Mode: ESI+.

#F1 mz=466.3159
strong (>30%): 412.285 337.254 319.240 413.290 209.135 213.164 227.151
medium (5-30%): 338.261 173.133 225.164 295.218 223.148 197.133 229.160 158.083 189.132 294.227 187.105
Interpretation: [M+H]+ of C26H43NO6: glycocholic acid, CC(CCC(=O)NCC(=O)O)C1CCC2C3C(O)CC4CC(O)CCC4(C)C3CC(O)C12C, or an isomer much like it. (p = 0.98). Elutes at 3.6 min.
Assigned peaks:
- 412.285: C26H38NO3+ (loss of 3 H2O)
- 319.240: C24H31+
- 294.227: C14H32NO5+
- 229.160: C16H21O+
- 225.164: C17H21+
- 223.148: C17H19+
- 213.164: C16H21+
- 209.135: C16H17+
- 197.133: C15H17+
- 173.133: C13H17+
- 158.083: C7H12NO3+
Ranked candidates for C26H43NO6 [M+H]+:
- glycocholic acid, CC(CCC(=O)NCC(=O)O)C1CCC2C3C(O)CC4CC(O)CCC4(C)C3CC(O)C12C 0.46
- CC(CCC(=O)NCC(=O)O)C1CCC2C3(O)CCC4CC(O)CCC4(C)C3CC(O)C12C 0.11
- glycohyocholic acid, CC(CCC(=O)NCC(=O)O)C1CCC2C3C(O)C(O)C4CC(O)CCC4(C)C3CCC12C 0.06
- something else 0.37

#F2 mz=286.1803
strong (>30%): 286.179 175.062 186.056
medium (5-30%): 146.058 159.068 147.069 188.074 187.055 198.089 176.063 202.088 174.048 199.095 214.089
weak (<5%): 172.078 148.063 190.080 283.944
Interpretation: Likely formula C18H23NO2 ([M+H]+, ion C18H24NO2+). (p = 0.91). Elutes at 7.9 min.
Assigned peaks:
- 286.179: precursor
- 202.088: C12H12NO2+ (loss of C6H12)
- 198.089: C13H12NO+ (loss of C5H12O)
- 186.056: C11H8NO2+
- 146.058: C9H8NO+
Ranked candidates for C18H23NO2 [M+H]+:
- 1-hydroxy-2-(non-1-en-1-yl)quinolin-4-one, CCCCCCCC=Cc1cc(=O)c2ccccc2n1O 0.30
- CCCCCCCC=Cc1[nH]c2ccccc2c(=O)c1O (in silico) 0.07
- something else 0.63

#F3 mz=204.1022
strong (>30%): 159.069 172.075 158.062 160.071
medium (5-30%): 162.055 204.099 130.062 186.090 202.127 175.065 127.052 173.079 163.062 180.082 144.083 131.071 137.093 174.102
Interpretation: Likely formula C12H13NO2 ([M+H]+, ion C12H14NO2+). (p = 0.95). Elutes at 2.8 min.
Assigned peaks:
- 186.090: C12H12NO+ (loss of H2O)
- 172.075: C11H10NO+ (loss of CH4O)
- 162.055: C9H8NO2+ (loss of C3H6)
- 158.062: C10H8NO+ (loss of C2H6O)
- 127.052: C10H7+ (loss of C2H7NO2)
Ranked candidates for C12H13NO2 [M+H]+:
- 1-hydroxy-2-propylquinolin-4-one, CCCc1cc(=O)c2ccccc2n1O 0.51
- something else 0.49

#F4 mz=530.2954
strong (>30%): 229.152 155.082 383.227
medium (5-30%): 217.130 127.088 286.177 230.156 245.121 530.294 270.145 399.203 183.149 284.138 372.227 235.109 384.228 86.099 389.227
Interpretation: Likely formula C27H39N5O6 ([M+H]+, ion C27H40N5O6+). Class: Polypeptides. (p = 0.92). Elutes at 2.7 min.
Assigned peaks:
- 530.294: precursor
- 270.145: C12H20N3O4+
- 229.152: C11H21N2O3+
- 217.130: C8H17N4O3+
- 183.149: C10H19N2O+
- 155.082: C7H11N2O2+
- 127.088: C6H11N2O+
Ranked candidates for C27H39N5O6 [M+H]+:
- CCC(C)C(NC(=O)C1CCCN1C(=O)CNC(=O)C1CCCN1C(=O)C(N)Cc1ccccc1)C(=O)O 0.38
- CC(C)CC(NC(=O)C1CCCN1C(=O)CNC(=O)C1CCCN1C(=O)C(N)Cc1ccccc1)C(=O)O (in silico) 0.12
- something else 0.50

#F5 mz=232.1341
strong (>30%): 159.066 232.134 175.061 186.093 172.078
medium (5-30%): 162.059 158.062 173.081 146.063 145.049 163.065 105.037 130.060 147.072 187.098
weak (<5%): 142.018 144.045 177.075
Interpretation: Likely formula C14H17NO2 ([M+H]+, ion C14H18NO2+). Class: Quinolines and derivatives. (p = 0.97). Elutes at 3.5 min.
Assigned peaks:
- 232.134: precursor
- 186.093: C12H12NO+ (loss of C2H6O)
- 158.062: C10H8NO+ (loss of C4H10O)
- 144.045: C9H6NO+ (loss of C5H12O)
Ranked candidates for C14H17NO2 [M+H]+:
- 1-hydroxy-2-pentylquinolin-4-one, CCCCCc1cc(=O)c2ccccc2n1O 0.50
- something else 0.50

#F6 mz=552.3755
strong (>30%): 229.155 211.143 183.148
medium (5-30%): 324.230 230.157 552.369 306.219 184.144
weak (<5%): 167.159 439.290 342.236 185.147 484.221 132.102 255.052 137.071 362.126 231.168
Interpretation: Likely formula C28H49N5O6 ([M+H]+, ion C28H50N5O6+). (p = 0.94). Elutes at 3.1 min.
Assigned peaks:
- 552.369: precursor
- 324.230: C17H30N3O3+
- 306.219: C17H28N3O2+
- 229.155: C11H21N2O3+
- 211.143: C11H19N2O2+
- 184.144: C9H18N3O+
Ranked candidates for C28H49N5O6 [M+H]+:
- CC(C)CC(N)C(=O)N1CCCC1C(=O)NC(CC(C)C)C(=O)N1CCCC1C(=O)NC(CC(C)C)C(=O)O 0.33
- CCC(C)C(N)C(=O)N1CCCC1C(=O)NC(C(=O)N1CCCC1C(=O)NC(C(=O)O)C(C)CC)C(C)CC (in silico) 0.10
- something else 0.57

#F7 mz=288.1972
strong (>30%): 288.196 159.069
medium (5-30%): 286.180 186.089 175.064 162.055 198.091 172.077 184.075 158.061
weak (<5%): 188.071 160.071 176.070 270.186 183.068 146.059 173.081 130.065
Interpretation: Composition C18H26NO2+; not identified further. (p = 1.00). Elutes at 4.5 min.
Assigned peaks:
- 288.196: precursor
- 270.186: C18H24NO+ (loss of H2O)
- 188.071: C11H10NO2+
- 186.089: C12H12NO+
- 176.070: C10H10NO2+
- 172.077: C11H10NO+
- 162.055: C9H8NO2+
- 158.061: C10H8NO+
- 146.059: C9H8NO+
- 130.065: C9H8N+

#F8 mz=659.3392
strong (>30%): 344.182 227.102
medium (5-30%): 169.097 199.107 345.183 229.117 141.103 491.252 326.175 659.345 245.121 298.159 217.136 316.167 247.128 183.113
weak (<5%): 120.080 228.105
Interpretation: Likely formula C32H46N6O9 ([M+H]+, ion C32H47N6O9+). (p = 0.99). Elutes at 2.7 min.
Assigned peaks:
- 659.345: precursor
- 326.175: C20H24NO3+
- 217.136: C13H17N2O+
- 199.107: C9H15N2O3+
- 183.113: C9H15N2O2+
- 169.097: C8H13N2O2+
- 141.103: C7H13N2O+
- 120.080: C8H10N+
Ranked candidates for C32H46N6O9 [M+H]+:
- CC(N)C(=O)N1CCCC1C(=O)NC(Cc1ccccc1)C(=O)N1CCCC1C(=O)NC(CCC(=O)O)C(=O)NC(C(=O)O)C(C)C (in silico) 0.23
- something else 0.77

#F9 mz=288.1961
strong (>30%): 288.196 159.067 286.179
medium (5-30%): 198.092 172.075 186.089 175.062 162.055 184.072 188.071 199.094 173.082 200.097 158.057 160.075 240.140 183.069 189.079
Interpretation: Composition C18H26NO2+; not identified further. Class: Quinolines and derivatives. (p = 1.00). Elutes at 4.1 min.
Assigned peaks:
- 288.196: precursor
- 240.140: C16H18NO+ (loss of C2H8O)
- 188.071: C11H10NO2+
- 172.075: C11H10NO+
- 162.055: C9H8NO2+
- 160.075: C10H10NO+

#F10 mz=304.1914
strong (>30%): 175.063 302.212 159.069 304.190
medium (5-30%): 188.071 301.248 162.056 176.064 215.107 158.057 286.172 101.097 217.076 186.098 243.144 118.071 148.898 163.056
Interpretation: Composition C18H26NO3+; not identified further. Class: Quinolines and derivatives. (p = 0.99). Elutes at 4.9 min.
Assigned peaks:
- 304.190: precursor
- 215.107: C14H15O2+ (loss of C4H11NO)
- 188.071: C11H10NO2+
- 163.056: C13H7+
- 162.056: C9H8NO2+
- 101.097: C6H13O+

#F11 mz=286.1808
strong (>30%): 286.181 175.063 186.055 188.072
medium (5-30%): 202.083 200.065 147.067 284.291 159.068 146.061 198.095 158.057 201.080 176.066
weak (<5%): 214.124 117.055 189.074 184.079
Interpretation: Likely formula C18H23NO2 ([M+H]+, ion C18H24NO2+). (p = 0.92). Elutes at 6.5 min.
Assigned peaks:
- 286.181: precursor
- 214.124: C14H16NO+ (loss of C4H8O)
- 188.072: C11H10NO2+ (loss of C7H14)
- 186.055: C11H8NO2+
- 146.061: C9H8NO+
Ranked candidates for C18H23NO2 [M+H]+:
- 1-hydroxy-2-(non-1-en-1-yl)quinolin-4-one, CCCCCCCC=Cc1cc(=O)c2ccccc2n1O 0.30
- CCCCCCCC=Cc1[nH]c2ccccc2c(=O)c1O (in silico) 0.12
- something else 0.58

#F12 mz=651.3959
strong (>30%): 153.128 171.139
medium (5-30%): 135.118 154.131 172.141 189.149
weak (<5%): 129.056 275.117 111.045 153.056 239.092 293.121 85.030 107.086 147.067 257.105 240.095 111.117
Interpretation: Composition C32H59O13+; not identified further. Class: Fatty Acyls. (p = 1.00). Elutes at 4.9 min.
Assigned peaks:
- 239.092: C12H15O5+
- 189.149: C10H21O3+
- 171.139: C10H19O2+
- 153.128: C10H17O+
- 153.056: C8H9O3+
- 135.118: C10H15+
- 129.056: C6H9O3+
- 111.045: C6H7O2+

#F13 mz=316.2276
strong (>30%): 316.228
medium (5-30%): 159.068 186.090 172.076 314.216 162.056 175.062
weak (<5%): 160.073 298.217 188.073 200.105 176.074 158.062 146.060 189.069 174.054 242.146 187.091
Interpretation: Likely formula C20H29NO2 ([M+H]+, ion C20H30NO2+). (p = 0.95). Elutes at 5.4 min.
Assigned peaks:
- 316.228: precursor
- 298.217: C20H28NO+ (loss of H2O)
- 200.105: C13H14NO+
- 186.090: C12H12NO+
- 174.054: C10H8NO2+
- 172.076: C11H10NO+
- 162.056: C9H8NO2+
- 158.062: C10H8NO+
- 146.060: C9H8NO+
Ranked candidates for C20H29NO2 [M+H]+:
- CCCCCCCCCCCc1cc(O)c2ccccc2[n+]1[O-] (in silico) 0.13
- something else 0.87

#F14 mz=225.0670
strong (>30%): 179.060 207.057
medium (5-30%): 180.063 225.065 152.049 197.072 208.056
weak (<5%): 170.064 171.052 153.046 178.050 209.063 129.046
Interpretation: C13H8N2O2, seen as [M+H]+; assigned to phenazine-1-carboxylic acid, O=C(O)c1cccc2nc3ccccc3nc12. (p = 0.95). Elutes at 3.4 min.
Assigned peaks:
- 225.065: precursor
- 207.057: C13H7N2O+ (loss of H2O)
- 197.072: C12H9N2O+ (loss of CO)
- 179.060: C12H7N2+ (loss of CH2O2)
- 152.049: C11H6N+ (loss of C2H3NO2)
Ranked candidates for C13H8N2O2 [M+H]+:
- phenazine-1-carboxylic acid, O=C(O)c1cccc2nc3ccccc3nc12 0.95
- something else 0.05

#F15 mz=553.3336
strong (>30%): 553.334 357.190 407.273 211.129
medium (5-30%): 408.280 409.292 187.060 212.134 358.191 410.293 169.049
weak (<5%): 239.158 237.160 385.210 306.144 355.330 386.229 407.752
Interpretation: Likely formula C28H50O9 ([M+Na]+, ion C28H50NaO9+). Class: Fatty Acyls. (p = 0.97). Elutes at 5.6 min.
Assigned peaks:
- 553.334: precursor
- 407.273: C22H40NaO5+
- 211.129: C10H20NaO3+
Ranked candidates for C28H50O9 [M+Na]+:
- CCCCCCC=CCC(CC(=O)OC(CCCCCCC)CC(=O)O)OC1OC(C)C(O)C(O)C1O 0.12
- CCCCCCCC=CC(CC(=O)O)OC(=O)CC(CCCCCCC)OC1OC(C)C(O)C(O)C1O (in silico) 0.11
- something else 0.77

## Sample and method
Organism or sample type: Pseudomonas aeruginosa
Mass spectrometer: microTOF LC
Strain: PA14
Genotype: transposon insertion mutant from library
Extract: ethyl acetate/methanol
Dataset: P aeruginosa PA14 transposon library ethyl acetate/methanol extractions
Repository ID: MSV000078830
